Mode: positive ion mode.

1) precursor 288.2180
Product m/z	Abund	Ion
85.0282	3489	C4H5O2+
98.9803	188
113.0612	182
127.1118	257	C8H15O+
130.8911	182
144.0970	288
145.1312	276
170.0270	150
194.0880	244
229.1425	934	C12H21O4+ (loss of C3H9N)
243.0138	163
251.1753	188
263.9088	207
288.2177	10000	C15H30NO4+ precursor
Call: Ion formula C15H30NO4+; adduct and structure open. Class: Fatty Acyls. Confidence 1.00. Retention 3.6 min.

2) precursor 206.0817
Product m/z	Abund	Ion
115.0567	562
117.0557	495
118.0637	1553
130.0646	3367	C9H8N+ indolylmethyl (quinolinium)
131.0720	774
132.0809	580	C9H10N+ from *Cc1c[nH]c2ccccc12
143.0731	332
144.0799	491	C10H10N+ (loss of CH2O3)
146.0395	345
146.0600	907	C9H8NO+ (loss of C2H4O2)
147.0634	354
160.0764	3870	C10H10NO+ (loss of CH2O2)
161.0799	478
170.0600	610	C11H8NO+ (loss of 2 H2O)
171.0681	279
188.0706	5483	C11H10NO2+ (loss of H2O)
189.0744	690
206.0822	10000	C11H12NO3+ precursor
Call: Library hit: Indolelactic acid; C11H11NO3; [M+H]+; c12ccccc1[nH]cc2CC(O)C(=O)O. Compound class: Indoles and derivatives. Retention 2.6 min.

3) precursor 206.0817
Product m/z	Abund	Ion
84.9581	253
118.0668	1307
119.0683	259
130.0425	207
130.0645	3132	C9H8N+ indolylmethyl (quinolinium)
131.0711	599
132.0809	576	C9H10N+ from *Cc1c[nH]c2ccccc12
133.0870	190
142.0428	167
143.0744	472
144.0810	645	C10H10N+ (loss of CH2O3)
144.9799	167
146.0583	1940
147.0672	328
160.0766	3977	C10H10NO+ (loss of CH2O2)
161.0770	645
170.0601	1186	C11H8NO+ (loss of 2 H2O)
173.8496	184
187.1448	167
188.0722	3616
189.0781	380
204.0606	167
206.0812	10000	C11H12NO3+ precursor
Call: [M+H]+, C11H11NO3, O=C(O)C(O)Cc1c[nH]c2ccccc12, Indolelactic acid [level 2]. Retention 2.6 min.

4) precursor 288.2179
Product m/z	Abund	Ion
84.9623	562
85.0283	5400	C4H5O2+
86.0325	616
90.9742	598
102.9677	435
120.0831	471
121.0346	544
128.1174	544
131.0643	362
144.1000	688
147.1159	544	C11H15+
152.0150	362
168.9818	362
174.9606	526
203.1127	417
214.9016	471
221.9565	507
225.1339	417
229.1466	1594
230.1515	489
231.1088	435
248.0450	526
256.8323	417
262.1306	598
266.1736	417
270.1136	381
283.0275	471
288.2144	10000	C15H30NO4+ precursor
Call: Ion formula C15H30NO4+; adduct and structure open. Class: Fatty Acyls. Confidence 0.99. Retention 3.6 min.

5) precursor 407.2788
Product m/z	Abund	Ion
145.1023	618	C11H13+
147.1187	862
159.1169	943	C12H15+
173.1332	491
197.1320	1204	C15H17+
199.1485	626	C15H19+
209.1306	542
211.1477	576	C16H19+
213.1644	1698	C16H21+
214.1674	570
225.1624	573
231.1777	884
243.1373	2651
245.1517	407	C16H21O2+
271.1721	461
307.2435	3003	C23H31+
308.2449	615
325.2543	421	C23H33O+ (loss of CH6O4)
335.2380	1514	C24H31O+ (loss of H8O4)
336.2459	432
353.2490	10000	C24H33O2+ (loss of 3 H2O)
354.2506	2600
355.2535	514
371.2589	3958	C24H35O3+ (loss of 2 H2O)
372.2609	1255
389.2690	5229	C24H37O4+ (loss of H2O)
390.2710	1174
407.2787	1929	C24H39O5+ precursor
Call: Level 3: C24H38O5 | [M+H]+ | 3-alpha-7-beta-12-keto or isomer | CC(CCC(=O)O)C1CCC2C3C(O)CC4CC(O)CCC4(C)C3CC(=O)C12C. (Steroids and steroid derivatives). Retention 4.2 min.

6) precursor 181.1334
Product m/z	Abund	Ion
82.0649	1094	C5H8N+ (loss of C5H9NO)
91.0567	446
95.0460	446
113.9672	469
116.9444	648
120.0824	424
121.0665	580
128.9722	491
129.0998	536
131.9764	625
136.1117	5869	C9H14N+ (loss of CH3NO)
137.0572	982
140.0757	536
141.9574	536
146.0972	603	C10H12N+ (loss of H2O + NH3)
149.9823	469
153.1395	6069	C9H17N2+ (loss of CO)
157.9810	491
158.9694	558
159.9668	1719
164.1065	1361	C10H14NO+ (loss of NH3)
165.0709	692
165.1108	580
166.0601	536
168.0050	603
177.8913	625
178.0118	692
181.1335	10000	C10H17N2O+ precursor
Call: C10H17N2O+; most likely C10H16N2O as [M+H]+. No structure assigned. Confidence 0.90. Retention 1.0 min.

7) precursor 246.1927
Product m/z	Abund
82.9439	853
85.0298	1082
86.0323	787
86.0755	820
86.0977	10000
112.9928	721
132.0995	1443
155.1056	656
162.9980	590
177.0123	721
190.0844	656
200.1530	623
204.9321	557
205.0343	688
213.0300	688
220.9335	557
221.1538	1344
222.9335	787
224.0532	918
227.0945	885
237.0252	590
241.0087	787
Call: No annotation. Retention 1.7 min.

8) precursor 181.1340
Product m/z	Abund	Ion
82.0657	1951	C5H8N+ (loss of C5H9NO)
97.9690	1241
109.0539	443
110.0619	931
113.9602	710
120.0781	576
123.0431	1042
123.1159	599	C9H15+ (loss of CH2N2O)
125.0508	510
134.0981	1020
136.0749	1064	C8H10NO+ (loss of C2H7N)
136.1114	5723	C9H14N+ (loss of CH3NO)
136.9975	754
141.9573	421
153.1390	10000	C9H17N2+ (loss of CO)
154.0096	466
154.1401	1153
156.0152	510
157.9691	532
159.9722	1375
162.0276	510
163.1147	665
164.0972	554
166.9815	599
176.9779	665
177.9599	510
178.1056	510
181.1329	6030	C10H17N2O+ precursor
Call: C10H17N2O+; most likely C10H16N2O as [M+H]+. No structure assigned. Confidence 0.91. Retention 1.0 min.

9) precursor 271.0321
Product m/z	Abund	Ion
92.0501	1204	C6H6N+ from *c1ccc(N)cc1
108.0449	1532	C6H6NO+
156.0116	10000	C6H6NO2S+ from *S(=O)(=O)c1ccc(N)cc1
157.0149	579
271.0320	5308	C9H11N4O2S2+ precursor
Call: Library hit: sulfamethizole; C9H10N4O2S2; [M+H]+; Cc1nnc(NS(=O)(=O)c2ccc(N)cc2)s1. A positional isomer or stereoisomer could give the same spectrum. Retention 2.2 min.

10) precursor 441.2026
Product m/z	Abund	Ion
145.0273	2876	C9H5O2+
177.0556	10000	C10H9O3+
178.0624	740
265.1541	6748	C14H21N2O3+
266.1533	511	C18H20NO+
291.1352	429	C15H19N2O4+
322.9983	411
441.2034	3333	C24H29N2O6+ precursor
Call: C24H29N2O6+; most likely C24H28N2O6 as [M+H]+. No structure assigned. Confidence 0.92. Retention 3.5 min.
Structure candidates for C24H28N2O6 [M+H]+, most likely first: Diferuloyl putrescine, COc1cc(C=CC(=O)NCCCCNC(=O)C=Cc2ccc(O)c(OC)c2)ccc1O 30%; COc1cc(C=CC(=O)N(CCCCN)C(=O)C=Cc2ccc(O)c(OC)c2)ccc1O 3%; COc1cc(C=CC(=O)NCCC(O)CCNC(=O)C=Cc2ccc(O)cc2)ccc1O 3%; none of these 64%

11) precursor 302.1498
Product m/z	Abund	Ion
114.0556	541
116.0718	2537
117.0572	728
130.0670	1045
131.0373	578
132.0790	2837
142.0614	690
142.1223	1716
144.0798	3042	C10H10N+
156.0609	616
157.0118	504
159.0915	10000	C10H11N2+
160.0632	541
160.0974	1008
170.0615	2108
174.9873	504
191.0233	541
214.0409	578
218.0322	597
223.1311	653
230.9321	597
257.0852	560
257.1223	1362
264.7774	616
282.1324	616
285.1233	6865	C16H17N2O3+ (loss of NH3)
286.1238	709
302.1502	4011	C16H20N3O3+ precursor
Call: [M+H]+ of C16H19N3O3. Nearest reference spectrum trp-pro, NC(Cc1c[nH]c2ccccc12)C(=O)N1CCCC1C(=O)O; the fit is partial, so an isomer is as likely. Retention 2.3 min.

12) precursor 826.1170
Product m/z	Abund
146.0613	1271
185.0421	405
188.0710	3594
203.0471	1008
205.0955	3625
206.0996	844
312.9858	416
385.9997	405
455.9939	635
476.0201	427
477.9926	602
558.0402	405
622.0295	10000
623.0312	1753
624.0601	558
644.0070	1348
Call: No confident match or formula. Retention 0.9 min.

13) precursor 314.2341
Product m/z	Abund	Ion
77.9094	346
85.0284	5625	C4H5O2+
86.0307	453
144.0971	415
149.0608	2666	C9H9O2+
153.1305	231
162.1104	238
252.8455	231
253.1445	915
254.1526	231
255.1566	1276
263.0801	231
265.9979	292
303.1508	254
306.1551	238
310.0869	238
312.2179	2336
314.2335	10000	C17H32NO4+ precursor
Call: Ion formula C17H32NO4+; adduct and structure open. Class: Fatty Acyls. Confidence 0.96. Retention 4.0 min.

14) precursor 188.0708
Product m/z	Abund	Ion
91.0543	331	C7H7+ (loss of C4H3NO2)
96.9752	409
99.0421	320
109.1014	342
111.0309	342
114.0533	320
115.0404	298
117.0524	508
118.0670	1404
121.0666	398
135.9478	365
142.0638	409
143.0540	365
143.0812	342
144.0812	1359	C10H10N+ (loss of CO2)
145.0847	365
145.1283	442
146.0350	276
146.0596	5879	C9H8NO+ (loss of C2H2O)
158.0965	354
159.9683	265
163.9388	420
171.1457	298
177.9600	298
178.0123	354
179.0362	265
181.9469	331
188.0717	10000	C11H10NO2+ precursor
Call: Ion formula C11H10NO2+; adduct and structure open. Confidence 0.99. Retention 0.9 min.

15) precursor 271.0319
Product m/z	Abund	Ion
92.0500	1324	C6H6N+ from *c1ccc(N)cc1
108.0444	2057	C6H6NO+
116.0284	459	C3H6N3S+
156.0114	10000	C6H6NO2S+ from *S(=O)(=O)c1ccc(N)cc1
157.0147	771
271.0320	4924	C9H11N4O2S2+ precursor
Call: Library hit: sulfamethizole; C9H10N4O2S2; [M+H]+; O=S(=O)(Nc1nnc(C)s1)c1ccc(N)cc1. Regioisomers cannot be ruled out by MS2. Retention 2.2 min.

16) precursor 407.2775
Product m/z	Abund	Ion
147.1156	567	C11H15+
197.1329	491	C15H17+
199.1481	463	C15H19+
213.1627	928	C16H21+
231.1728	447	C16H23O+
243.1373	1582
245.1529	546	C16H21O2+
307.2406	1587	C23H31+
308.2469	569
335.2358	1279	C24H31O+ (loss of H8O4)
353.2465	10000	C24H33O2+ (loss of 3 H2O)
354.2495	2349
371.2572	3894	C24H35O3+ (loss of 2 H2O)
372.2607	935
389.2668	4988
390.2739	1382
407.2790	1473	C24H39O5+ precursor
Call: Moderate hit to 3-alpha-7-beta-12-keto, OC(=O)CCC(C)C1CCC2C3C(O)CC4CC(O)CCC4(C)C3CC(=O)C12C; C24H38O5 as [M+H]+. The formula is firmer than the structure. Ambiguous: 7-Ketodeoxycholic acid (CC(CCC(=O)O)C1CCC2C3C(=O)CC4CC(O)CCC4(C)C3CC(O)C12C) fits too. Retention 4.3 min.

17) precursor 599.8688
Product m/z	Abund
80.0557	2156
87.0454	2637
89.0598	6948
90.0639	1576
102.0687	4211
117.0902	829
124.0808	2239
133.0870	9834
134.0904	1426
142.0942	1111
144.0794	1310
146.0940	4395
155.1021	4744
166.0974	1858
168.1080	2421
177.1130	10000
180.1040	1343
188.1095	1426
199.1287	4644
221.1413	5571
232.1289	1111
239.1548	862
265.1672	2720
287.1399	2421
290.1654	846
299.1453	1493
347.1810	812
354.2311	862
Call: Unassigned. Retention 4.0 min.

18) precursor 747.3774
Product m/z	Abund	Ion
159.1169	567	C12H15+
245.1530	864	C16H21O2+
261.1865	439	C17H25O2+
355.2613	10000	C24H35O2+
356.2660	2344
373.2253	453
373.2734	6743	C24H37O3+
374.2778	1962
391.2787	1069
Call: C36H59O16+; most likely C36H58O16 as [M+H]+. No structure assigned. Class: Steroids and steroid derivatives. Confidence 0.95. Retention 3.9 min.
Structure candidates for C36H58O16 [M+H]+, most likely first: CC(CCC(=O)O)C1CCC2C3C(O)CC4CC(OC5OC(C(=O)O)C(OC6OC(CO)C(O)C(O)C6O)C(O)C5O)CCC4(C)C3CC(O)C12C (in silico) 9%; CC(CCC(=O)O)C1CCC2C3C(O)CC4CC(OC5OC(C(=O)O)C(O)C(OC6OC(CO)C(O)C(O)C6O)C5O)CCC4(C)C3CC(O)C12C (in silico) 7%; none of these 84%

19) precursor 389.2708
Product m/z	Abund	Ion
145.1021	418	C11H13+
157.1049	453
169.1035	411
175.1137	408
193.1222	873	C12H17O2+
195.1387	543	C12H19O2+
197.1345	710
209.1325	481	C16H17+
211.1475	469	C16H19+
227.1432	497	C16H19O+
243.1391	500	C16H19O2+
245.1551	1141	C16H21O2+
271.1718	1343
317.2259	477	C24H29+ (loss of H8O4)
335.2379	3181	C24H31O+ (loss of 3 H2O)
336.2427	916
353.2490	10000	C24H33O2+ (loss of 2 H2O)
354.2532	2524
371.2604	5752	C24H35O3+ (loss of H2O)
372.2608	1278
389.2712	6055	C24H37O4+ precursor
Call: Ion formula C24H37O4+; adduct and structure open. Class: Steroids and steroid derivatives. Confidence 1.00. Retention 4.2 min.

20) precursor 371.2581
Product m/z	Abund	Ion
109.1028	447
121.0675	933
129.0686	526	C10H9+
143.0842	635	C11H11+
145.1018	675	C11H13+
157.0995	1162
159.1167	407	C12H15+
169.1025	407	C13H13+
181.1178	606
183.1193	526
187.1138	447
199.1540	626
201.1633	546	C15H21+
213.1664	497
229.1620	437
235.1517	635
237.1623	546	C18H21+
251.1787	536	C19H23+
299.2052	407
307.2354	467
307.9922	437
317.2279	457	C24H29+ (loss of 3 H2O)
318.2383	586
335.2396	944	C24H31O+ (loss of 2 H2O)
353.2454	10000	C24H33O2+ (loss of H2O)
354.2513	2313
358.0159	993
371.2600	7178	C24H35O3+ precursor
Call: Ion formula C24H35O3+; adduct and structure open. Confidence 0.99. Retention 3.6 min.

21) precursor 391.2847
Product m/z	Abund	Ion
132.0881	415
145.1039	558
162.9710	423
167.1043	742
173.1339	757
175.1403	566
193.1243	622
199.1444	542
213.1655	949
215.1821	678
241.2005	606
247.1762	407
261.1831	446	C17H25O2+
319.2334	471
337.2511	1515	C24H33O+ (loss of 3 H2O)
353.2500	773
355.2635	10000	C24H35O2+ (loss of 2 H2O)
356.2685	1492
371.2604	877
372.2603	773
373.2750	1547	C24H37O3+ (loss of H2O)
374.2759	933
389.2418	518
389.2734	558
Call: Ion formula C24H39O4+; adduct and structure open. Class: Steroids and steroid derivatives. Confidence 1.00. Retention 3.9 min.

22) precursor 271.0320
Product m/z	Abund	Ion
92.0498	1245	C6H6N+ from *c1ccc(N)cc1
108.0447	1395	C6H6NO+
116.0277	426	C3H6N3S+
156.0116	10000	C6H6NO2S+ from *S(=O)(=O)c1ccc(N)cc1
157.0137	608
271.0319	4900	C9H11N4O2S2+ precursor
Call: Neutral formula C9H10N4O2S2 ([M+H]+); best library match sulfamethizole, SMILES c1(N)ccc(S(=O)(=O)Nc2nnc(C)s2)cc1. Belongs to Benzenoids > Benzene and substituted derivatives. Retention 2.2 min.

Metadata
Sample origin: Homo sapiens
MS platform: impact
Extract: ethanol-water (9:1)
Time: day 2
Clinical group: healthy
Method: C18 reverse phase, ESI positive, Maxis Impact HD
Material: feces
Study: Malawi Legume Study
Keywords: Stool, metabolomics
MassIVE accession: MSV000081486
